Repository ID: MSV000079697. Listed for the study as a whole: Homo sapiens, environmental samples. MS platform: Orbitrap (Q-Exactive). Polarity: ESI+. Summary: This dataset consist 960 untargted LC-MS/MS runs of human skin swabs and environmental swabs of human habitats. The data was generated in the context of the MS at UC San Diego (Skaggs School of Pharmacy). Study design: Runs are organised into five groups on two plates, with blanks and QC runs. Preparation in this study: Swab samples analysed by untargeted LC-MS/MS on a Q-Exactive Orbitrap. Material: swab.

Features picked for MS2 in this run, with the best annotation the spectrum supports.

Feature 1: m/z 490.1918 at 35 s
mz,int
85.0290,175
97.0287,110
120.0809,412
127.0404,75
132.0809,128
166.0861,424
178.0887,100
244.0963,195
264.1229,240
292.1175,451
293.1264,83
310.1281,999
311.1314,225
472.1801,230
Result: C21H32NO12+; most likely C21H31NO12 as [M+H]+. No structure assigned. Likely class: Carboxylic acids and derivatives. (p = 0.99).
Fragment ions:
  m/z 85.0290 C4H5O2+
  m/z 97.0287 C5H5O2+
  m/z 120.0809 C8H10N+
  m/z 132.0809 C9H10N+
  m/z 166.0861 C9H12NO2+
  m/z 244.0963 C14H14NO3+
  m/z 264.1229 C14H18NO4+
  m/z 292.1175 C15H18NO5+ loss of C6H14O7
  m/z 310.1281 C15H20NO6+ loss of C6H12O6
  m/z 472.1801 C21H30NO11+ loss of H2O
Chance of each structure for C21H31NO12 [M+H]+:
  O=C(O)C(Cc1ccccc1)NCC1(O)OCC(O)C(OC2OC(CO)C(O)C(O)C2O)C1O: 0.24
  O=C(O)C(Cc1ccccc1)NCC1(O)OC(CO)C(OC2OC(CO)C(O)C(O)C2O)C1O (in silico): 0.06
  other: 0.70

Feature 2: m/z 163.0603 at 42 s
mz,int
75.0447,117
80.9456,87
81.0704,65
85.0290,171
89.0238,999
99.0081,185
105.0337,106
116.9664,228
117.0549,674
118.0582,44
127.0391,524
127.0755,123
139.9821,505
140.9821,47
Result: Composition C6H11O5+; not identified further. (p = 1.00).
Fragment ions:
  m/z 75.0447 C3H7O2+ loss of C3H4O3
  m/z 85.0290 C4H5O2+ loss of C2H6O3
  m/z 89.0238 C3H5O3+ loss of C3H6O2
  m/z 99.0081 C4H3O3+ loss of C2H8O2
  m/z 117.0549 C5H9O3+ loss of CH2O2
  m/z 127.0391 C6H7O3+ loss of 2 H2O

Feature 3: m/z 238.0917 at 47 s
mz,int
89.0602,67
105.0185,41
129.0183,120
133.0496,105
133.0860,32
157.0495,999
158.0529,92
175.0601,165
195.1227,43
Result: C8H16NO7+; most likely C8H12O7 as [M+NH4]+. No structure assigned. (p = 0.98).
Fragment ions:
  m/z 89.0602 C4H9O2+ loss of C4H7NO5
  m/z 105.0185 C3H5O4+ loss of C5H11NO3
  m/z 129.0183 C5H5O4+ loss of C3H11NO3
  m/z 133.0496 C5H9O4+ loss of C3H7NO3
  m/z 157.0495 C7H9O4+ loss of CH7NO3
  m/z 175.0601 C7H11O5+ loss of CH5NO2

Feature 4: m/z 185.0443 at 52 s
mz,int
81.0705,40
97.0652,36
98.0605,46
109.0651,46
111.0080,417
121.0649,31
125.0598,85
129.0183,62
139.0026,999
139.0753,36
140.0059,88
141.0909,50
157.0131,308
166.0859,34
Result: Composition C8H9O5+; not identified further. (p = 1.00).
Fragment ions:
  m/z 111.0080 C5H3O3+ loss of C3H6O2
  m/z 129.0183 C5H5O4+ loss of C3H4O
  m/z 157.0131 C6H5O5+ loss of C2H4
Chance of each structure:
  3-ethoxycarbonylpent-2-enedioic acid, CCOC(=O)C(=CC(=O)O)CC(=O)O as [M+H-H2O]+: 0.12
  ethyl 2-(2,5-dioxofuran-3-yl)acetate, CCOC(=O)CC1=CC(=O)OC1=O as [M+H]+: 0.12
  Ethyl aconitate, CCOC(=O)C=C(CC(=O)O)C(=O)O as [M+H-H2O]+: 0.12
  ethyl (2E)-2-(4-hydroxy-5-oxofuran-2-ylidene)acetate, CCOC(=O)C=C1C=C(O)C(=O)O1 as [M+H]+: 0.04
  other: 0.60

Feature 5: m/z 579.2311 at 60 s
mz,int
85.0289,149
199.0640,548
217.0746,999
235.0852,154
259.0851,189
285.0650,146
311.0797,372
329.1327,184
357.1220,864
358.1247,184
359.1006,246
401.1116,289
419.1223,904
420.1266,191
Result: C32H33F2N2O6+ fits the precursor and fragments; [M+H]+ of C32H32F2N2O6. Structure not assigned.
Fragment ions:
  m/z 85.0289 C4H5O2+
  m/z 199.0640 C9H10FNO3+•
  m/z 217.0746 C9H12FNO4+•
  m/z 329.1327 C23H18FO+
  m/z 357.1220 C19H19NO6+•
  m/z 359.1006 C22H13F2N2O+
  m/z 401.1116 C24H15F2N2O2+ loss of C8H18O4
  m/z 419.1223 C24H17F2N2O3+ loss of C8H16O3

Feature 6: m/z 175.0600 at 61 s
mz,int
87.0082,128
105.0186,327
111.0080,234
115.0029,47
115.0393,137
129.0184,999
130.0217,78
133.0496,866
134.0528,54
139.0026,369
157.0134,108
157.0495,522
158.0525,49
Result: Composition C7H11O5+; not identified further. (p = 1.00).
Fragment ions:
  m/z 87.0082 C3H3O3+ loss of C4H8O2
  m/z 105.0186 C3H5O4+ loss of C4H6O
  m/z 111.0080 C5H3O3+ loss of C2H8O2
  m/z 115.0029 C4H3O4+ loss of C3H8O
  m/z 115.0393 C5H7O3+ loss of C2H4O2
  m/z 129.0184 C5H5O4+ loss of C2H6O
  m/z 133.0496 C5H9O4+ loss of C2H2O
  m/z 157.0495 C7H9O4+ loss of H2O

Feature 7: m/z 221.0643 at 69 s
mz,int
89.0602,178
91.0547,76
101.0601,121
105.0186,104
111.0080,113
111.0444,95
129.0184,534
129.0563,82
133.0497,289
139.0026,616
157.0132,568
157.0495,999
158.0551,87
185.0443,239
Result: C8H13O7+; most likely C8H12O7 as [M+H]+. No structure assigned. (p = 0.95).
Fragment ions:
  m/z 89.0602 C4H9O2+ loss of C4H4O5
  m/z 91.0547 C7H7+ loss of CH6O7
  m/z 101.0601 C5H9O2+ loss of C3H4O5
  m/z 105.0186 C3H5O4+ loss of C5H8O3
  m/z 111.0080 C5H3O3+ loss of C3H10O4
  m/z 111.0444 C6H7O2+ loss of C2H6O5
  m/z 129.0184 C5H5O4+ loss of C3H8O3
  m/z 133.0497 C5H9O4+ loss of C3H4O3
  m/z 157.0132 C6H5O5+ loss of C2H8O2
  m/z 157.0495 C7H9O4+ loss of CH2O2 + H2O
  m/z 185.0443 C8H9O5+ loss of 2 H2O
Chance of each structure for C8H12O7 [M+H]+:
  2-(2-ethoxy-2-oxoethyl)-2-hydroxybutanedioic acid, CCOC(=O)CC(O)(CC(=O)O)C(=O)O: 0.06
  2-ethoxypropane-1,2,3-tricarboxylic acid, CCOC(CC(=O)O)(CC(=O)O)C(=O)O: 0.03
  3-ethoxycarbonyl-3-hydroxypentanedioic acid, CCOC(=O)C(O)(CC(=O)O)CC(=O)O: 0.03
  other: 0.88

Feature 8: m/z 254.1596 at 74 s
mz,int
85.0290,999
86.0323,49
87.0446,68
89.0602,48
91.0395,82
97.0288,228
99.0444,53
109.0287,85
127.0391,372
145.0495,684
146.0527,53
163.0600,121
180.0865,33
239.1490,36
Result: C10H24NO6+; most likely C10H20O6 as [M+NH4]+. No structure assigned. (p = 0.98).
Fragment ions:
  m/z 85.0290 C4H5O2+ loss of C6H19NO4
  m/z 87.0446 C4H7O2+ loss of C6H17NO4
  m/z 89.0602 C4H9O2+ loss of C6H15NO4
  m/z 91.0395 C3H7O3+ loss of C7H17NO3
  m/z 97.0288 C5H5O2+ loss of C5H19NO4
  m/z 99.0444 C5H7O2+ loss of C5H17NO4
  m/z 109.0287 C6H5O2+ loss of C4H19NO4
  m/z 127.0391 C6H7O3+ loss of C4H17NO3
Chance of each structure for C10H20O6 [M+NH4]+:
  Butyl-a-glucopyranoside, CCCCOC1OC(CO)C(O)C(O)C1O: 0.29
  2-butan-2-yloxy-6-(hydroxymethyl)oxane-3,4,5-triol, CCC(C)OC1OC(CO)C(O)C(O)C1O: 0.09
  2-(hydroxymethyl)-6-(2-methylpropoxy)oxane-3,4,5-triol, CC(C)COC1OC(CO)C(O)C(O)C1O: 0.07
  n-butyl-beta-d-fructopyranoside, CCCCOC1(CO)OCC(O)C(O)C1O: 0.03
  other: 0.52

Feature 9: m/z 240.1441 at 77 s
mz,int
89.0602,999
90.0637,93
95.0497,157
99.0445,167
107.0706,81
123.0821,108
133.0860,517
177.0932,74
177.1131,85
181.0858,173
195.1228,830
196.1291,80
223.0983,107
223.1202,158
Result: Composition C9H22NO6+; not identified further. This ion alone may not settle the call. (p = 0.91).
Fragment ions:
  m/z 89.0602 C4H9O2+ loss of C5H13NO4
  m/z 95.0497 C6H7O+ loss of C3H15NO5
  m/z 99.0445 C5H7O2+ loss of C4H15NO4
  m/z 107.0706 C4H11O3+ loss of C5H11NO3
  m/z 177.1131 C8H17O4+ loss of CH5NO2
  m/z 195.1228 C8H19O5+ loss of CH3NO

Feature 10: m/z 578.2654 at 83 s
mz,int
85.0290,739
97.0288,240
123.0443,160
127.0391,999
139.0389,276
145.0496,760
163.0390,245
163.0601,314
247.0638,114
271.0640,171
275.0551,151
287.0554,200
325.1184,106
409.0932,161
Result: C22H44NO16+; most likely C22H40O16 as [M+NH4]+. No structure assigned. (p = 0.96).
Fragment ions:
  m/z 85.0290 C4H5O2+
  m/z 97.0288 C5H5O2+
  m/z 123.0443 C7H7O2+
  m/z 127.0391 C6H7O3+
  m/z 139.0389 C7H7O3+
  m/z 145.0496 C6H9O4+
  m/z 163.0390 C9H7O3+
  m/z 163.0601 C6H11O5+
  m/z 247.0638 C16H9NO2+•
  m/z 275.0551 C14H11O6+
  m/z 287.0554 C15H11O6+

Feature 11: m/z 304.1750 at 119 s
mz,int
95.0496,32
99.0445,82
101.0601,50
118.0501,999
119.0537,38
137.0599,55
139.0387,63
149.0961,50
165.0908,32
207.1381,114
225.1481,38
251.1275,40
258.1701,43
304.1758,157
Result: Tentative composition C14H26NO6+. (p = 0.71).
Fragment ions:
  m/z 99.0445 C5H7O2+
  m/z 101.0601 C5H9O2+
  m/z 118.0501 C4H8NO3+ loss of C10H18O3
  m/z 137.0599 C8H9O2+ loss of C6H17NO4
  m/z 139.0387 C7H7O3+ loss of C7H19NO3
  m/z 149.0961 C10H13O+ loss of C4H13NO5
  m/z 207.1381 C13H19O2+ loss of CH7NO4
  m/z 251.1275 C14H19O4+ loss of 2 H2O + NH3
  m/z 258.1701 C13H24NO4+ loss of CH2O2
  m/z 304.1758 C14H26NO6+ (precursor)

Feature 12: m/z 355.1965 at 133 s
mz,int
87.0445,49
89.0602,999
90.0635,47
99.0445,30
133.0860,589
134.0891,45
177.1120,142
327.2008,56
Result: Composition C15H31O9+; not identified further. This ion alone may not settle the call. (p = 0.93).
Fragment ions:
  m/z 87.0445 C4H7O2+
  m/z 89.0602 C4H9O2+
  m/z 177.1120 C8H17O4+ loss of C7H14O5
  m/z 327.2008 C14H31O8+ loss of CO

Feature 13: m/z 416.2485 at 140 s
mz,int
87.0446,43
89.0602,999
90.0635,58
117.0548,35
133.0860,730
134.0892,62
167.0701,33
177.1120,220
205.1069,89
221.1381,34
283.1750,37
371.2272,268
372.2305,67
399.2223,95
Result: C17H38NO10+; most likely C17H34O10 as [M+NH4]+. No structure assigned. (p = 0.92).
Fragment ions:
  m/z 87.0446 C4H7O2+
  m/z 89.0602 C4H9O2+
  m/z 177.1120 C8H17O4+
  m/z 205.1069 C9H17O5+
  m/z 371.2272 C16H35O9+ loss of CH3NO
  m/z 399.2223 C17H35O10+ loss of NH3
Chance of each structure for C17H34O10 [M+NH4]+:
  O=COCCOCCOCCOCCOCCOCCOCCOCCO (in silico): 0.20
  other: 0.80

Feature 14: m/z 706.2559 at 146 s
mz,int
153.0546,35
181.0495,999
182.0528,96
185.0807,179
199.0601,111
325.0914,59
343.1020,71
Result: C30H44NO18+; most likely C30H40O18 as [M+NH4]+. No structure assigned. Likely class: Tannins. (p = 1.00).
Fragment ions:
  m/z 181.0495 C9H9O4+
  m/z 185.0807 C9H13O4+
  m/z 199.0601 C9H11O5+
  m/z 325.0914 C15H17O8+
  m/z 343.1020 C15H19O9+

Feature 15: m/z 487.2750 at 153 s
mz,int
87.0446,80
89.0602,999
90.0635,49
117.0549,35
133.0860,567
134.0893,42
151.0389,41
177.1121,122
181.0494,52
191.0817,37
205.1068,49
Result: Composition C21H43O12+; not identified further. (p = 0.97).
Fragment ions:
  m/z 87.0446 C4H7O2+
  m/z 89.0602 C4H9O2+
  m/z 151.0389 C8H7O3+
  m/z 177.1121 C8H17O4+
  m/z 181.0494 C9H9O4+
  m/z 205.1068 C9H17O5+

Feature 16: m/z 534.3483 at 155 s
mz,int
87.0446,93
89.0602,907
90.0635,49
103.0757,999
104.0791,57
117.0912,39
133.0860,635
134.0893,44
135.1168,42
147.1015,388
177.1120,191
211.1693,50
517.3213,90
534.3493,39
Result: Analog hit: dodecaethylene glycol | OCCOCCOCCOCCOCCOCCOCCOCCOCCOCCOCCOCCO | [M+NH4]+ | delta -30.0106 | -CH2O. (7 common, 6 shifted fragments) Likely C23H48O12, observed as [M+NH4]+. The link is tentative.
Fragment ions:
  m/z 87.0446 C4H7O2+
  m/z 89.0602 C4H9O2+
  m/z 103.0757 C5H11O2+
  m/z 117.0912 C6H13O2+
  m/z 147.1015 C7H15O3+
  m/z 177.1120 C8H17O4+
  m/z 517.3213 C23H49O12+ loss of NH3
  m/z 534.3493 C23H52NO12+ (precursor)

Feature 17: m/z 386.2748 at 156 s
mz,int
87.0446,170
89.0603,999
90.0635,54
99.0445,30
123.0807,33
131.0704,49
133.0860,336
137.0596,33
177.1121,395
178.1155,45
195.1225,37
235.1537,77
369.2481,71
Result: C17H40NO8+; most likely C17H36O8 as [M+NH4]+. No structure assigned. Likely class: Organooxygen compounds. (p = 0.97).
Fragment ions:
  m/z 87.0446 C4H7O2+
  m/z 89.0603 C4H9O2+
  m/z 131.0704 C6H11O3+
  m/z 177.1121 C8H17O4+
  m/z 369.2481 C17H37O8+ loss of NH3
Chance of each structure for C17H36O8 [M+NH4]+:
  CC(O)COC(C)COC(C)COCCOCCOCCOCCO (in silico): 0.07
  CC(CO)OCC(C)OCC(C)OCCOCCOCCOCCO (in silico): 0.06
  other: 0.87

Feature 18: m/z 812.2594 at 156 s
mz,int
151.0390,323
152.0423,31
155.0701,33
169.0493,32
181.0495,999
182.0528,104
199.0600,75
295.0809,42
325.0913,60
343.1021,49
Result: C36H46NO20+; most likely C36H42O20 as [M+NH4]+. No structure assigned. Likely class: Tannins. (p = 0.99).
Fragment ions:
  m/z 151.0390 C8H7O3+
  m/z 181.0495 C9H9O4+
  m/z 199.0600 C9H11O5+
  m/z 295.0809 C14H15O7+
  m/z 325.0913 C15H17O8+
  m/z 343.1021 C15H19O9+
Chance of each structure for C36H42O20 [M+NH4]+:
  COc1cc(OC2OC(COC(=O)c3ccc(OC4OC(COC(=O)c5cc(OC)c(O)c(OC)c5)C(O)C(O)C4O)c(OC)c3)C(O)C(O)C2O)ccc1O: 0.16
  COc1cc(O)ccc1OC1OC(COC(=O)c2ccc(OC3OC(COC(=O)c4cc(OC)c(O)c(OC)c4)C(O)C(O)C3O)c(OC)c2)C(O)C(O)C1O: 0.06
  COc1cc(C(=O)OCC2OC(Oc3ccc(OC4OC(COC(=O)c5cc(OC)c(O)c(OC)c5)C(O)C(O)C4O)cc3OC)C(O)C(O)C2O)ccc1O: 0.05
  other: 0.73

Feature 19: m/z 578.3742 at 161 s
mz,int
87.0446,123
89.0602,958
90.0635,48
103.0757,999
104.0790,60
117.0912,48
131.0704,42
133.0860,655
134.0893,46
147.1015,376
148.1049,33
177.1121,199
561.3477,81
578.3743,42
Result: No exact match. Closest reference: HO-PEG13-OH, OCCOCCOCCOCCOCCOCCOCCOCCOCCOCCOCCOCCOCCO ([M+NH4]+ 608.3852), shifted by -30.0106 (-CH2O). 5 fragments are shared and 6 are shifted. Ion C25H56NO13+, neutral C25H52O13. The scaffold is a hypothesis.
Fragment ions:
  m/z 87.0446 C4H7O2+
  m/z 89.0602 C4H9O2+
  m/z 103.0757 C5H11O2+
  m/z 117.0912 C6H13O2+
  m/z 147.1015 C7H15O3+
  m/z 177.1121 C8H17O4+
  m/z 578.3743 C25H56NO13+ (precursor)

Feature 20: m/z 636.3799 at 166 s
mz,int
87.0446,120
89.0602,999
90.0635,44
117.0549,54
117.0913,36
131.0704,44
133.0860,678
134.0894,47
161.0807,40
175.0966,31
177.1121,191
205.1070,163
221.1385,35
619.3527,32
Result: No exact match. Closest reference: HO-PEG13-OH, OCCOCCOCCOCCOCCOCCOCCOCCOCCOCCOCCOCCOCCO ([M+NH4]+ 608.3852), shifted by +27.9949 (+CO). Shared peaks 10, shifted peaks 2. So [M+NH4]+ of C27H54O15. The formula is firmer than the structure.
Fragment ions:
  m/z 87.0446 C4H7O2+
  m/z 89.0602 C4H9O2+
  m/z 117.0549 C5H9O3+
  m/z 117.0913 C6H13O2+
  m/z 161.0807 C7H13O4+
  m/z 177.1121 C8H17O4+
  m/z 205.1070 C9H17O5+
  m/z 221.1385 C10H21O5+
